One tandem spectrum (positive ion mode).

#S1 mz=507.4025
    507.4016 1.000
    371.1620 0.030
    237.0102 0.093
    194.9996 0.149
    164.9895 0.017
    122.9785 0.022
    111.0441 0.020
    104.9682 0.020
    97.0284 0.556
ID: Not annotated. It comes off at 773 s.

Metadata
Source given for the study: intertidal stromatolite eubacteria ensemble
Acquired on: Q Exactive
This injection: method: C18 reverse phase, positive ESI, Q Exactive; site: S8; setting: stromatolite barrage pool; extract: methanol (100%); material: pool water (dissolved organic matter)
Title: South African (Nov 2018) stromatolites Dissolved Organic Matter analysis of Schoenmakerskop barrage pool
